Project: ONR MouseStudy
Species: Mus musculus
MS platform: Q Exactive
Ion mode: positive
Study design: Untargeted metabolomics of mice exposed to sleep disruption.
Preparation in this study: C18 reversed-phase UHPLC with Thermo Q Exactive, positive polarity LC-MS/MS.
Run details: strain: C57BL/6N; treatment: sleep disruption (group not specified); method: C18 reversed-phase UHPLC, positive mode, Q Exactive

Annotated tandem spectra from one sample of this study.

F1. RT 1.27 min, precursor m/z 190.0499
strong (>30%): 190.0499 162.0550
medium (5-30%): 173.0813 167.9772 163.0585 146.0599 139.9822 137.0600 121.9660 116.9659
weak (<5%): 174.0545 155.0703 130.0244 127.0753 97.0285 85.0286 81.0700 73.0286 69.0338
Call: Composition C10H8NO3+; not identified further. Class: Quinolines and derivatives. Possibly formed in the source. (p = 0.97).
Peaks:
m/z 85.0286 C4H5O2+
m/z 146.0599 C9H8NO+ loss of CO2
m/z 162.0550 C9H8NO2+ loss of CO
m/z 190.0499 precursor

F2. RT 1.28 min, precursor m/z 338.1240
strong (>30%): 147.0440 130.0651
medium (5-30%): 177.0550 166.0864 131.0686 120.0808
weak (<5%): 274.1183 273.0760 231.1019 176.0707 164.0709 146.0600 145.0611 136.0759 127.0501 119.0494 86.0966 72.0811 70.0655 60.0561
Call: C16H20NO7+; most likely C16H19NO7 as [M+H]+. No structure assigned. (p = 0.93).
Peaks:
m/z 86.0966 C5H12N+
m/z 120.0808 C8H10N+
m/z 130.0651 C9H8N+
m/z 147.0440 C9H7O2+
m/z 166.0864 C9H12NO2+
m/z 176.0707 C10H10NO2+
m/z 177.0550 C10H9O3+
Ranked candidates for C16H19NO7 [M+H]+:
1-DL-(Indole-3-acetyl)-myo-inositol, O=C(Cc1c[nH]c2ccccc12)OC1C(O)C(O)C(O)C(O)C1O: 0.21
Iaa-glucose, O=C(Cc1c[nH]c2ccccc12)OC1OC(CO)C(O)C(O)C1O: 0.11
none of these: 0.68

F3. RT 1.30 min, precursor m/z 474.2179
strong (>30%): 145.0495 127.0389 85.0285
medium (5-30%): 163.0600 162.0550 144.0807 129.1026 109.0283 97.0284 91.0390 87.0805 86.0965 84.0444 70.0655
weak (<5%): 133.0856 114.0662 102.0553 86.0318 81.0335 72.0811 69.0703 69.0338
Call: C18H36NO13+; most likely C18H32O13 as [M+NH4]+. No structure assigned. Class: Fatty Acyls. (p = 0.98).
Peaks:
m/z 69.0703 C5H9+
m/z 85.0285 C4H5O2+
m/z 87.0805 C5H11O+
m/z 91.0390 C3H7O3+
m/z 97.0284 C5H5O2+
m/z 109.0283 C6H5O2+
m/z 133.0856 C6H13O3+
m/z 145.0495 C6H9O4+
m/z 162.0550 C9H8NO2+
m/z 163.0600 C6H11O5+

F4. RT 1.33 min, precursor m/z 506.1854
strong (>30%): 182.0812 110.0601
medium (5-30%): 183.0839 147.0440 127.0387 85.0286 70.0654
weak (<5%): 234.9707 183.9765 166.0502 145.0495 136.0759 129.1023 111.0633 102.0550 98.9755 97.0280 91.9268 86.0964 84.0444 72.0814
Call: Composition C21H32NO13+; not identified further. (p = 0.99).
Peaks:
m/z 70.0654 C4H8N+
m/z 84.0444 C4H6NO+
m/z 85.0286 C4H5O2+
m/z 97.0280 C5H5O2+
m/z 110.0601 C6H8NO+
m/z 136.0759 C8H10NO+
m/z 145.0495 C6H9O4+
m/z 147.0440 C9H7O2+
m/z 182.0812 C9H12NO3+

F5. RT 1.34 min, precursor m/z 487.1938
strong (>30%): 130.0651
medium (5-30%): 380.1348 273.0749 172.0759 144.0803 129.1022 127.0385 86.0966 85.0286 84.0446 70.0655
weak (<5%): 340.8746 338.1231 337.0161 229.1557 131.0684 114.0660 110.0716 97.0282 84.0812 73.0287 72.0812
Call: C21H31N2O11+; most likely C21H27NO11 as [M+NH4]+. No structure assigned. (p = 0.97).
Peaks:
m/z 70.0655 C4H8N+
m/z 73.0287 C3H5O2+
m/z 84.0446 C4H6NO+
m/z 84.0812 C5H10N+
m/z 85.0286 C4H5O2+
m/z 86.0966 C5H12N+
m/z 129.1022 C6H13N2O+
m/z 130.0651 C9H8N+
m/z 144.0803 C10H10N+
m/z 172.0759 C11H10NO+
m/z 380.1348 C18H22NO8+

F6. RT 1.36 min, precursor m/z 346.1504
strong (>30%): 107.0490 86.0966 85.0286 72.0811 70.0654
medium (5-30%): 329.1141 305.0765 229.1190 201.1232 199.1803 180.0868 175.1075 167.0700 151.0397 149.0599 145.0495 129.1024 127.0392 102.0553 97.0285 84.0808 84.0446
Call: Composition C15H24NO8+; not identified further. (p = 0.98).
Peaks:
m/z 85.0286 C4H5O2+
m/z 97.0285 C5H5O2+
m/z 107.0490 C7H7O+
m/z 145.0495 C6H9O4+
m/z 149.0599 C9H9O2+
m/z 151.0397 C8H7O3+
m/z 167.0700 C9H11O3+
m/z 180.0868 C6H14NO5+

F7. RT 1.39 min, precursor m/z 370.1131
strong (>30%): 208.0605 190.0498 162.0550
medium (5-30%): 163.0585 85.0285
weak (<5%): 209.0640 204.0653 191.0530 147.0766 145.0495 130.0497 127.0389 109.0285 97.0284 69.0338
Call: C16H20NO9+; most likely C16H19NO9 as [M+H]+. No structure assigned. (p = 1.00).
Peaks:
m/z 85.0285 C4H5O2+
m/z 97.0284 C5H5O2+
m/z 162.0550 C9H8NO2+
m/z 190.0498 C10H8NO3+
m/z 204.0653 C11H10NO3+
m/z 208.0605 C10H10NO4+
Ranked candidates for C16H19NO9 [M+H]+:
7-hydroxy-2-oxindole-3-acetic acid beta-glucoside, O=C(O)CC1C(=O)Nc2c(OC3OC(CO)C(O)C(O)C3O)cccc21: 0.15
none of these: 0.85

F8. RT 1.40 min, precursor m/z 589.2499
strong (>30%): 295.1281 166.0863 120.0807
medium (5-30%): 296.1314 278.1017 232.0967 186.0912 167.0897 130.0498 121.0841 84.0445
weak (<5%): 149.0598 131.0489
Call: Composition C28H37N4O10+; not identified further. Class: Carboxylic acids and derivatives. (p = 1.00).
Peaks:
m/z 84.0445 C4H6NO+
m/z 120.0807 C8H10N+
m/z 130.0498 C5H8NO3+
m/z 166.0863 C9H12NO2+
m/z 186.0912 C12H12NO+
m/z 232.0967 C13H14NO3+
m/z 278.1017 C14H16NO5+
m/z 295.1281 C14H19N2O5+

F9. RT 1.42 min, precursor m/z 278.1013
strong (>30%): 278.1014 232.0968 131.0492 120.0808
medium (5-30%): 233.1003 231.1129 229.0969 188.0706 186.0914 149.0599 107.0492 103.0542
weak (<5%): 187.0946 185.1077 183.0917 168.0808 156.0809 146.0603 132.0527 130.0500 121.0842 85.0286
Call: Composition C14H16NO5+; not identified further. Class: Carboxylic acids and derivatives. (p = 1.00).
Peaks:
m/z 103.0542 C8H7+
m/z 107.0492 C7H7O+
m/z 120.0808 C8H10N+
m/z 131.0492 C9H7O+
m/z 149.0599 C9H9O2+
m/z 156.0809 C11H10N+
m/z 186.0914 C12H12NO+ loss of C2H4O4
m/z 188.0706 C11H10NO2+ loss of C3H6O3
m/z 232.0968 C13H14NO3+ loss of CH2O2
m/z 278.1014 precursor

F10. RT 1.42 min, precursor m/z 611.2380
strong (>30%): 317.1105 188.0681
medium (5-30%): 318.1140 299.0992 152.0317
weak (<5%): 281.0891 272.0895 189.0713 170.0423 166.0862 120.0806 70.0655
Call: Best formula C33H33F3N2O6 as [M+H]+; not identified further.
Peaks:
m/z 152.0317 C5H5F3NO+
m/z 188.0681 C9H9F3N+

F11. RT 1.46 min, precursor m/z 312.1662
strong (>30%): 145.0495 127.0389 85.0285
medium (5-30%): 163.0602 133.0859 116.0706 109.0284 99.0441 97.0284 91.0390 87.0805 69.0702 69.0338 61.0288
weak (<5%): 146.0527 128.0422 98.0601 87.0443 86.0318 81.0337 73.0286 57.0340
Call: C12H26NO8+; most likely C12H22O8 as [M+NH4]+. No structure assigned. (p = 0.98).
Peaks:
m/z 61.0288 C2H5O2+
m/z 69.0338 C4H5O+
m/z 69.0702 C5H9+
m/z 85.0285 C4H5O2+
m/z 87.0805 C5H11O+
m/z 91.0390 C3H7O3+
m/z 97.0284 C5H5O2+
m/z 99.0441 C5H7O2+
m/z 109.0284 C6H5O2+
m/z 133.0859 C6H13O3+
m/z 145.0495 C6H9O4+
m/z 163.0602 C6H11O5+

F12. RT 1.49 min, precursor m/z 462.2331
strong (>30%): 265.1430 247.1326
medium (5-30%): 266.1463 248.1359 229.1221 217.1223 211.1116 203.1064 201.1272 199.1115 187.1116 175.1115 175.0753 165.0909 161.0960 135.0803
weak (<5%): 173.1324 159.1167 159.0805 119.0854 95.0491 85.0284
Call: C21H36NO10+; most likely C21H32O10 as [M+NH4]+. No structure assigned. (p = 0.99).
Peaks:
m/z 85.0284 C4H5O2+
m/z 95.0491 C6H7O+
m/z 119.0854 C9H11+
m/z 135.0803 C9H11O+
m/z 159.0805 C11H11O+
m/z 159.1167 C12H15+
m/z 161.0960 C11H13O+
m/z 165.0909 C10H13O2+
m/z 173.1324 C13H17+
m/z 175.0753 C11H11O2+
m/z 175.1115 C12H15O+
m/z 187.1116 C13H15O+
m/z 199.1115 C14H15O+
m/z 201.1272 C14H17O+
m/z 203.1064 C13H15O2+
m/z 211.1116 C15H15O+
m/z 217.1223 C14H17O2+
m/z 229.1221 C15H17O2+
m/z 247.1326 C15H19O3+
m/z 265.1430 C15H21O4+
Ranked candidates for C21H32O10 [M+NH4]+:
dihydrophaseic acid 4-O-glucoside, CC(C=CC1(O)C2(C)COC1(C)CC(OC1OC(CO)C(O)C(O)C1O)C2)=CC(=O)O: 0.28
CC1C2(OC3OC(CO)C(O)C(O)C3O)CC34CC(=O)OC3(CC(O)C4C)C1(C)CO2: 0.05
none of these: 0.67

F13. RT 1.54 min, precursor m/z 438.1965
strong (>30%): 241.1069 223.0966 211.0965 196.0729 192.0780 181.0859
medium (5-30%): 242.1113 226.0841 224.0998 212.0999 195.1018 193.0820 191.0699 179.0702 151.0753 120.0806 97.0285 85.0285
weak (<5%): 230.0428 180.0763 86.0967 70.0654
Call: C18H32NO11+; most likely C18H28O11 as [M+NH4]+. No structure assigned. (p = 1.00).
Peaks:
m/z 85.0285 C4H5O2+
m/z 97.0285 C5H5O2+
m/z 151.0753 C9H11O2+
m/z 179.0702 C10H11O3+
m/z 181.0859 C10H13O3+
m/z 191.0699 C11H11O3+
m/z 192.0780 C11H12O3+•
m/z 195.1018 C11H15O3+
m/z 196.0729 C10H12O4+•
m/z 211.0965 C11H15O4+
m/z 223.0966 C12H15O4+
m/z 241.1069 C12H17O5+

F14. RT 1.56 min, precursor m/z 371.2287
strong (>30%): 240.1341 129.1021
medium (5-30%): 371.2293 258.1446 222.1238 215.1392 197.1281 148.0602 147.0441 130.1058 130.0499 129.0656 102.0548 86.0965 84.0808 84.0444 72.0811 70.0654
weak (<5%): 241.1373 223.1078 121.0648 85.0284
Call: Composition C17H31N4O5+; not identified further. (p = 1.00).
Peaks:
m/z 70.0654 C4H8N+
m/z 72.0811 C4H10N+
m/z 84.0444 C4H6NO+
m/z 84.0808 C5H10N+
m/z 86.0965 C5H12N+
m/z 102.0548 C4H8NO2+
m/z 129.0656 C5H9N2O2+
m/z 129.1021 C6H13N2O+
m/z 130.0499 C5H8NO3+
m/z 147.0441 C9H7O2+
m/z 148.0602 C5H10NO4+
m/z 197.1281 C10H17N2O2+
m/z 215.1392 C10H19N2O3+
m/z 222.1238 C11H16N3O2+
m/z 223.1078 C11H15N2O3+
m/z 240.1341 C11H18N3O3+
m/z 258.1446 C11H20N3O4+
m/z 371.2293 precursor
Ranked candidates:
Glu-Lys-Leu, CC(C)CC(NC(=O)C(CCCCN)NC(=O)C(N)CCC(=O)O)C(=O)O as [M+H-H2O]+: 0.06
CC(C)CC(NC(=O)C(CCCCN)NC(=O)C1CCC(=O)N1)C(=O)O as [M+H]+ (in silico): 0.04
Glu-Lys-Ile, CCC(C)C(NC(=O)C(CCCCN)NC(=O)C(N)CCC(=O)O)C(=O)O as [M+H-H2O]+: 0.04
none of these: 0.86

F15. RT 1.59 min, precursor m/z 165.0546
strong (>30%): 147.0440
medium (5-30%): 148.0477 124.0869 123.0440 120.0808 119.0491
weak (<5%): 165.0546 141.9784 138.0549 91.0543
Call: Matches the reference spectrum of p-coumaric acid. Formula C9H8O3, ion [M+H]+, structure C(=CC(=O)O)c1ccc(O)cc1.
Peaks:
m/z 91.0543 C7H7+ benzyl/tropylium
m/z 119.0491 C8H7O+ loss of CH2O2
m/z 123.0440 C7H7O2+ loss of C2H2O
m/z 147.0440 C9H7O2+ coumaroyl acylium
m/z 165.0546 precursor

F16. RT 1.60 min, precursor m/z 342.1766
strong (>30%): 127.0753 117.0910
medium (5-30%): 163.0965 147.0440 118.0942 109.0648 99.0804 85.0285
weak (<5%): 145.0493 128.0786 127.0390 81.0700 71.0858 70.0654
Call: C13H28NO9+; most likely C13H24O9 as [M+NH4]+. No structure assigned. Class: Fatty Acyls. (p = 0.97).
Peaks:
m/z 85.0285 C4H5O2+
m/z 99.0804 C6H11O+
m/z 109.0648 C7H9O+
m/z 117.0910 C6H13O2+
m/z 127.0753 C7H11O2+
m/z 147.0440 C9H7O2+
m/z 163.0965 C7H15O4+

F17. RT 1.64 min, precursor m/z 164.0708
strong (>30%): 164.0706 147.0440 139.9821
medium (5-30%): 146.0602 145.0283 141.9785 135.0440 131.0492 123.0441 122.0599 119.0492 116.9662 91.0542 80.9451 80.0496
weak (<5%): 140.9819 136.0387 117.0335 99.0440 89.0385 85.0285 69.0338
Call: Composition C9H10NO2+; not identified further. (p = 0.99).
Peaks:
m/z 80.0496 C5H6N+ loss of C4H4O2
m/z 85.0285 C4H5O2+ loss of C5H5N
m/z 91.0542 C7H7+ loss of C2H3NO2
m/z 117.0335 C8H5O+ loss of CH5NO
m/z 119.0492 C8H7O+ loss of CH3NO
m/z 122.0599 C7H8NO+ loss of C2H2O
m/z 123.0441 C7H7O2+ loss of C2H3N
m/z 135.0440 C8H7O2+ loss of CH3N
m/z 146.0602 C9H8NO+ loss of H2O
m/z 147.0440 C9H7O2+ loss of NH3
m/z 164.0706 precursor

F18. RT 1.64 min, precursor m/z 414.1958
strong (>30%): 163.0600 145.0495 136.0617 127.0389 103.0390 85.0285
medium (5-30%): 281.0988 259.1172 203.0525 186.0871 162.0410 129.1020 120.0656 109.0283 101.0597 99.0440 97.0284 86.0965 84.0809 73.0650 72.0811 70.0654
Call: C16H32NO11+; most likely C16H28O11 as [M+NH4]+. No structure assigned. (p = 0.95).
Peaks:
m/z 73.0650 C4H9O+
m/z 85.0285 C4H5O2+
m/z 97.0284 C5H5O2+
m/z 99.0440 C5H7O2+
m/z 101.0597 C5H9O2+
m/z 103.0390 C4H7O3+
m/z 109.0283 C6H5O2+
m/z 145.0495 C6H9O4+
m/z 163.0600 C6H11O5+

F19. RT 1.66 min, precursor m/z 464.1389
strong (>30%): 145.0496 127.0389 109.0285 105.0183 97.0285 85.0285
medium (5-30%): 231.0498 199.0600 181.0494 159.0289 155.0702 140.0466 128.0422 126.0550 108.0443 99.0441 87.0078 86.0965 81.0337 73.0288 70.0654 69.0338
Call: Composition C18H26NO13+; not identified further. Class: Tannins. (p = 1.00).
Peaks:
m/z 69.0338 C4H5O+
m/z 73.0288 C3H5O2+
m/z 81.0337 C5H5O+
m/z 85.0285 C4H5O2+
m/z 87.0078 C3H3O3+
m/z 97.0285 C5H5O2+
m/z 99.0441 C5H7O2+
m/z 105.0183 C3H5O4+
m/z 109.0285 C6H5O2+
m/z 145.0496 C6H9O4+
m/z 155.0702 C8H11O3+
m/z 159.0289 C6H7O5+
m/z 181.0494 C9H9O4+
m/z 199.0600 C9H11O5+
m/z 231.0498 C9H11O7+

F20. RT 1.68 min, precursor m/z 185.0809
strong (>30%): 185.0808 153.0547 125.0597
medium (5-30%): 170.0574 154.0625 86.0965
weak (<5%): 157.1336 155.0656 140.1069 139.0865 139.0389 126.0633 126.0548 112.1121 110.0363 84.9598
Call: Level 2: 3,4,5-Trimethoxyphenol | C9H12O4 | [M+H]+ | COc1cc(O)cc(OC)c1OC.
Peaks:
m/z 125.0597 C7H9O2+ loss of C2H4O2
m/z 139.0389 C7H7O3+ loss of C2H6O
m/z 153.0547 C8H9O3+ loss of CH4O
m/z 154.0625 C8H10O3+•
m/z 185.0808 precursor
